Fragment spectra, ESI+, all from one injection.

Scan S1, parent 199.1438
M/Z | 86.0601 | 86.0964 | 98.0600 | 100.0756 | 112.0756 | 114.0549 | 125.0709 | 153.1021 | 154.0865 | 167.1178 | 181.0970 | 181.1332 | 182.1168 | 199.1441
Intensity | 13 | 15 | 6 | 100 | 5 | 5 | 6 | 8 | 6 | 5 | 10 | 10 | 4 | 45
assignment | C4H8NO+ | C5H12N+ | C5H8NO+ | C5H10NO+ (loss of C5H9NO) | C6H10NO+ (loss of C4H9NO) | C5H8NO2+ (loss of C5H11N) | C6H9N2O+ (loss of C4H10O) | C8H13N2O+ (loss of C2H6O) | C8H12NO2+ (loss of C2H7N) | C9H15N2O+ (loss of CH4O) | - | C10H17N2O+ (loss of H2O) | C10H16NO2+ (loss of NH3) | C10H19N2O2+ precursor
Result: The ion is C10H19N2O2+. Eluted at 0.6 min.

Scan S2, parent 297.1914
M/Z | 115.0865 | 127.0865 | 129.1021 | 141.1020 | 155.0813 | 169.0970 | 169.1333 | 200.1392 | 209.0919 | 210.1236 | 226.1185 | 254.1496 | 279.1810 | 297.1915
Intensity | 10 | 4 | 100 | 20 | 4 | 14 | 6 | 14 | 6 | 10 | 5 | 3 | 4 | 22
assignment | C5H11N2O+ | C6H11N2O+ | C6H13N2O+ | C7H13N2O+ | C7H11N2O2+ | C8H13N2O2+ | C9H17N2O+ | C9H18N3O2+ (loss of C5H7NO) | C10H13N2O3+ (loss of C4H12N2) | C10H16N3O2+ (loss of C4H9NO) | C10H16N3O3+ (loss of C4H9N) | - | C14H23N4O2+ (loss of H2O) | C14H25N4O3+ precursor
Result: Tentative composition C14H25N4O3+. Eluted at 0.5 min.
Candidates for C14H24N4O3 [M+H]+, with the chance of each: CC1NC(=O)C(CCCCN)NC(=O)C2CCCN2C1=O 9%; CC1NC(=O)C2CCCN2C(=O)C(CCCN)N(C)C1=O (in silico) 5%; CC1NC(=O)C2CCCN2C(=O)C(CCCCN)NC1=O (in silico) 4%; none of these 82%

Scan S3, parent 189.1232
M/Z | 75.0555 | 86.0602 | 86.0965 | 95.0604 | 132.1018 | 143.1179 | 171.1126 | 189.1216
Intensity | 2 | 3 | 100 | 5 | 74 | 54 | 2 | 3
assignment | - | - | C5H12N+ | C5H7N2+ (loss of C3H10O3) | C6H14NO2+ (loss of C2H3NO) | C7H15N2O+ (loss of CH2O2) | - | C8H17N2O3+ precursor
Result: Likely formula C8H16N2O3 ([M+H]+, ion C8H17N2O3+). Likely class: Carboxylic acids and derivatives. Eluted at 0.6 min.
Candidates for C8H16N2O3 [M+H]+, with the chance of each: Gly-Ile, CCC(C)C(NC(=O)CN)C(=O)O 16%; Gly-Leu, CC(C)CC(NC(=O)CN)C(=O)O 12%; none of these 72%

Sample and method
Organism: Homo sapiens
Instrument: Q Exactive
Preparation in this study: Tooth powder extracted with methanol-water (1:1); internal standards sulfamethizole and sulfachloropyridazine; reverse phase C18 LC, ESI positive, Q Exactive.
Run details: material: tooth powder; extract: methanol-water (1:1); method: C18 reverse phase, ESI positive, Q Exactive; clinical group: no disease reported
Data set: phase2 1000 teeth
Repository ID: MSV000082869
